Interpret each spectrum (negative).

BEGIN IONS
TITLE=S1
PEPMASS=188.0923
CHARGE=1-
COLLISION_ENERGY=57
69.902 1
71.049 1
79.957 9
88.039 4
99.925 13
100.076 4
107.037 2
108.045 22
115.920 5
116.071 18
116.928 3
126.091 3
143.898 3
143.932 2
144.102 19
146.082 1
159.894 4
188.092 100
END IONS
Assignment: Ion C8H14NO4-, likely [M-H]- of C8H15NO4; structure open. Class: Carboxylic acids and derivatives. RT = 0.9 min.
Assigned peaks: m/z 71.049 C4H7O- | m/z 88.039 C3H6NO2- | m/z 100.076 C5H10NO- (C3H4O3 lost) | m/z 108.045 C6H6NO- (C2H8O3 lost) | m/z 116.071 C5H10NO2- (C3H4O2 lost) | m/z 126.091 C7H12NO- (CH2O3 lost) | m/z 144.102 C7H14NO2- (CO2 lost) | m/z 146.082 C6H12NO3- (C2H2O lost) | m/z 188.092 C8H14NO4- (precursor)
Possible structures for C8H15NO4 [M-H]- (probability): N-Lactoyl-valine (N-Lac-Val), CC(O)C(=O)NC(C(=O)O)C(C)C (0.30) | 2-[(2-methoxyacetyl)amino]-3-methylbutanoic acid, COCC(=O)NC(C(=O)O)C(C)C (0.04) | 1-carboxyethylvaline, CC(NC(C(=O)O)C(C)C)C(=O)O (0.04) | not listed (0.62)

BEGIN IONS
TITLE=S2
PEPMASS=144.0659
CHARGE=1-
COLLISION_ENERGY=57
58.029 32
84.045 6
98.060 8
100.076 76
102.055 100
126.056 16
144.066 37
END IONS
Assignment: C6H11NO3, seen as [M-H]-. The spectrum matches 4-acetamidobutanoate, CC(O)=NCCCC(=O)O (MSI level 2). Regioisomers cannot be ruled out by MS2. Compound class: Organic acids and derivatives > Carboxylic acids and derivatives. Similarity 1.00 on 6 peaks. RT = 0.7 min.
Assigned peaks: m/z 58.029 C2H4NO- (C4H6O2 lost) | m/z 84.045 C4H6NO- (*CCN=C(C)O) | m/z 98.060 C5H8NO- (CH2O2 lost) | m/z 100.076 C5H10NO- (CO2 lost) | m/z 102.055 C4H8NO2- (C2H2O lost) | m/z 126.056 C6H8NO2- (H2O lost) | m/z 144.066 C6H10NO3- (precursor)

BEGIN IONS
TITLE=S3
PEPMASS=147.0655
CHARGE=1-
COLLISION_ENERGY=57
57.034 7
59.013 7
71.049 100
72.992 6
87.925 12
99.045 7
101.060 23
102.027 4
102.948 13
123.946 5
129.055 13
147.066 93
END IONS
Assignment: Ion formula C6H11O4-; adduct and structure open. RT = 1.0 min.
Assigned peaks: m/z 57.034 C3H5O- (C3H6O3 lost) | m/z 59.013 C2H3O2- (C4H8O2 lost) | m/z 71.049 C4H7O- (C2H4O3 lost) | m/z 72.992 C2HO3- (C4H10O lost) | m/z 99.045 C5H7O2- (CH4O2 lost) | m/z 101.060 C5H9O2- (CH2O2 lost) | m/z 129.055 C6H9O3- (H2O lost) | m/z 147.066 C6H11O4- (precursor)

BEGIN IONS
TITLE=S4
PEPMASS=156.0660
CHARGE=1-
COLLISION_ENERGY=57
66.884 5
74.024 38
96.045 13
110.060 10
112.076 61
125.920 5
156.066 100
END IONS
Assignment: Ion formula C7H10NO3-; adduct and structure open. Class: Carboxylic acids and derivatives. RT = 0.8 min.
Assigned peaks: m/z 74.024 C2H4NO2- (C5H6O lost) | m/z 96.045 C5H6NO- (C2H4O2 lost) | m/z 110.060 C6H8NO- (CH2O2 lost) | m/z 112.076 C6H10NO- (CO2 lost) | m/z 156.066 C7H10NO3- (precursor)

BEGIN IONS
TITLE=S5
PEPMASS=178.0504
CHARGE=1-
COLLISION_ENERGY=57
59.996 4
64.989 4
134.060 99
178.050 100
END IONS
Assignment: Ion C9H8NO3-, likely [M-H]- of C9H9NO3; structure open. RT = 0.8 min.
Assigned peaks: m/z 134.060 C8H8NO- (CO2 lost) | m/z 178.050 C9H8NO3- (precursor)
Possible structures for C9H9NO3 [M-H]- (probability): 4-Acetamidobenzoic acid, CC(=O)Nc1ccc(C(=O)O)cc1 (0.32) | Hippuric acid, O=C(O)CNC(=O)c1ccccc1 (0.06) | not listed (0.62)

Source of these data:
MS platform: Thermo Q Exactive HF hybrid Orbitrap
Medium: Brain Heart Infusion
Run type: medium control
Material: bacterial growth medium
Sample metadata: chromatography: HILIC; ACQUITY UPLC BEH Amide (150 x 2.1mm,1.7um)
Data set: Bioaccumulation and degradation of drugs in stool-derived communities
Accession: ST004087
